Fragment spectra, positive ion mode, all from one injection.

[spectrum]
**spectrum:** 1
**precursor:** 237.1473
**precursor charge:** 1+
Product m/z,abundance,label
135.0804,100.00,C9H11O+
181.0846,61.43,C10H13O3+ (loss of C4H8)
237.1487,15.01,C14H21O3+ (precursor)
177.1248,13.62,
81.0681,11.39,
43.0188,10.17,
67.0545,9.90,C5H7+
69.0696,9.66,C5H9+
91.0534,8.87,C7H7+
191.1421,7.43,C13H19O+ (loss of CH2O2)
143.0855,7.37,C11H11+ (loss of C3H10O3)
219.1397,7.06,
111.0417,6.61,
81.0013,6.36,
Interpretation: Ion formula C14H21O3+; adduct and structure open. Estimated probability 0.99.

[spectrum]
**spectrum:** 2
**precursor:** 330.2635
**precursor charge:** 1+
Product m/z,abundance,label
85.0285,100.00,C4H5O2+
330.2631,17.77,C18H36NO4+ (precursor)
299.1383,13.76,
271.1899,12.32,C15H27O4+ (loss of C3H9N)
60.0810,7.17,C3H10N+
57.0700,6.02,C4H9+
71.0858,4.66,C5H11+
85.1010,3.52,
144.1021,3.51,
240.0981,3.21,
Interpretation: Level 3: CAR 11:0 | C18H35NO4 | [M+H]+.

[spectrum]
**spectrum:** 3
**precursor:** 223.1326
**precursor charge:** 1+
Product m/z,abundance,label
81.0330,100.00,C5H5O+
207.0306,56.79,
67.0546,55.13,C5H7+
93.0694,50.39,C7H9+
53.0395,46.17,
69.0697,32.06,C5H9+
81.0705,29.39,C6H9+
123.0794,21.74,C8H11O+
55.0178,21.64,C3H3O+
119.0837,21.19,
107.0487,18.16,C7H7O+
43.0550,16.49,C3H7+
79.0543,16.17,C6H7+
172.0862,15.08,
Interpretation: Ion formula C13H19O3+; adduct and structure open. Estimated probability 1.00.

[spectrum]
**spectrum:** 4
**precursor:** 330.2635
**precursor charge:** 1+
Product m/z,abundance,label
85.0283,100.00,C4H5O2+
330.2627,23.34,C18H36NO4+ (precursor)
60.0811,11.77,C3H10N+
271.1898,11.76,C15H27O4+ (loss of C3H9N)
299.1393,4.48,
71.0858,3.92,
85.1013,3.89,
Interpretation: Fragments are those of a acylcarnitine. Mass fits CAR 11:0, C18H35NO4, as [M+H]+.

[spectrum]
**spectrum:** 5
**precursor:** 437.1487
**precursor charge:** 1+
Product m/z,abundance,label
207.0903,100.00,C14H11N2+
235.0965,95.21,C14H11N4+ (piece *Cc1ccc(-c2ccccc2-c2nn[nH]n2)cc1)
190.0651,15.89,C14H8N+
180.0799,13.84,C13H10N+
203.0574,6.49,C8H12ClN2O2+ (piece *n1c(CCCC)nc(Cl)c1C(=O)O)
206.0845,5.36,
208.0954,5.18,
236.0999,3.95,
178.0768,3.40,
192.0680,3.02,
Interpretation: [M+H]+, C22H21ClN6O2, CCCCc1nc(Cl)c(C(=O)O)n1Cc1ccc(-c2ccccc2-c2nn[nH]n2)cc1, Losartan carboxylic acid [level 2]. Compound class: Benzene and substituted derivatives. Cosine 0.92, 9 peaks.

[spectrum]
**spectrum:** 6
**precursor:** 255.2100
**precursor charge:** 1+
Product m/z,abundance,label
93.0690,100.00,C7H9+
161.1324,90.14,C12H17+ (loss of C7H10)
107.0856,77.15,C8H11+
98.9838,76.95,
147.1167,71.58,C11H15+
43.0551,63.77,C3H7+
105.0694,61.52,C8H9+
145.1012,60.84,C11H13+
109.1000,48.75,C8H13+
133.1005,48.12,C10H13+
91.0539,44.82,C7H7+
255.2098,42.58,C19H27+ (precursor)
69.0704,40.28,C5H9+
57.0690,35.84,C4H9+
Interpretation: Ion formula C19H27+; adduct and structure open. Estimated probability 0.92.
Chance of each structure for C19H26 [M+H]+: CC12C=CCC1C1CCC3=C=CCCC3(C)C1CC2, p=8% | CC12C=CCC1C1=CC=C3CCCCC3(C)C1CC2, p=6% | not listed, p=86%

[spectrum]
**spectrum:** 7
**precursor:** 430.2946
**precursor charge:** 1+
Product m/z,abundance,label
337.2529,100.00,C24H33O+ (loss of C2H7NO3)
412.2827,91.16,C26H38NO3+ (loss of H2O)
76.0395,63.96,C2H6NO2+
355.2614,37.74,C24H35O2+ (loss of C2H5NO2)
430.2941,34.74,C26H40NO4+ (precursor)
213.1597,33.11,
199.1495,26.03,
318.2069,22.77,C19H28NO3+
225.1630,22.66,C17H21+
185.1319,22.09,C14H17+
135.1149,21.78,
319.2399,21.69,C24H31+
161.1307,20.95,
217.1599,20.65,
Interpretation: Ion formula C26H40NO4+; adduct and structure open. Estimated probability 1.00.

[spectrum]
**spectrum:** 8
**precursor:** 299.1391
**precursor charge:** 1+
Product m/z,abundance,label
299.1370,100.00,C17H19N2O3+ (precursor)
271.1432,12.48,C16H19N2O2+ (loss of CO)
239.1169,10.64,C15H15N2O+ (loss of C2H4O2)
257.1288,8.94,C15H17N2O2+ (loss of C2H2O)
225.1009,8.69,C14H13N2O+ (loss of C3H6O2)
212.1281,6.17,
240.1208,3.54,
210.0815,3.20,
254.1164,3.11,C16H16NO2+ (loss of CH3NO)
224.0921,2.95,
255.1450,2.75,
196.1000,2.71,C13H12N2+•
183.0912,2.61,C12H11N2+
253.1321,2.57,C16H17N2O+ (loss of CH2O2)
Interpretation: Ion formula C17H19N2O3+; adduct and structure open. Estimated probability 0.97.

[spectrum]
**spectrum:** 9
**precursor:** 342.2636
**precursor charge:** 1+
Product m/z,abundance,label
85.0284,100.00,C4H5O2+
342.2620,29.39,C19H36NO4+ (precursor)
60.0809,13.78,C3H10N+
283.1885,8.76,C16H27O4+ (loss of C3H9N)
181.1567,4.34,
163.1474,3.86,
144.1015,3.16,
Interpretation: CAR 12:1, C19H35NO4, [M+H]+; acylcarnitine by its class-specific fragments.

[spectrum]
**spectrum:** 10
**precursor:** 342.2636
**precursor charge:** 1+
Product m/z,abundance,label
85.0285,100.00,C4H5O2+
342.2627,29.35,C19H36NO4+ (precursor)
60.0813,12.57,C3H10N+
283.1895,7.89,C16H27O4+ (loss of C3H9N)
163.1477,6.07,C12H19+
181.1580,5.08,C12H21O+
Interpretation: [M+H]+ of CAR 12:1, C19H35NO4 (rule-based lipid annotation).

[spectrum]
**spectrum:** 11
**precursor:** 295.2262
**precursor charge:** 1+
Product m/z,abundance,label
67.0548,100.00,C5H7+
95.0863,99.07,C7H11+
43.0545,98.29,C3H7+
81.0701,91.26,C6H9+
119.0842,81.45,
55.0542,76.76,C4H7+
151.1112,70.07,C10H15O+
93.0700,69.04,C7H9+
83.0849,68.90,C6H11+
71.0862,67.68,C5H11+
111.0813,64.99,
121.1010,62.21,C9H13+
135.1171,59.67,C10H15+
133.1012,54.10,C10H13+
Interpretation: Ion formula C18H31O3+; adduct and structure open. Estimated probability 1.00.

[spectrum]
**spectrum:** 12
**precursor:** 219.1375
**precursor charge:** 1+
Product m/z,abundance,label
121.0643,100.00,C8H9O+ (loss of C6H10O)
123.0799,83.03,C8H11O+ (loss of C6H8O)
95.0850,59.45,C7H11+
203.1425,54.51,
93.0696,54.33,C7H9+
201.1252,50.66,
219.1342,47.03,
131.0849,37.55,C10H11+ (loss of C4H8O2)
173.1296,35.10,
119.0852,33.57,C9H11+
97.0643,33.20,C6H9O+
91.0535,31.56,C7H7+
121.0999,29.42,
105.0676,25.94,
Interpretation: Ion formula C14H19O2+; adduct and structure open. Estimated probability 1.00.

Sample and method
Species: Homo sapiens
Acquired on: 6545 Q-TOF LC/MS
Study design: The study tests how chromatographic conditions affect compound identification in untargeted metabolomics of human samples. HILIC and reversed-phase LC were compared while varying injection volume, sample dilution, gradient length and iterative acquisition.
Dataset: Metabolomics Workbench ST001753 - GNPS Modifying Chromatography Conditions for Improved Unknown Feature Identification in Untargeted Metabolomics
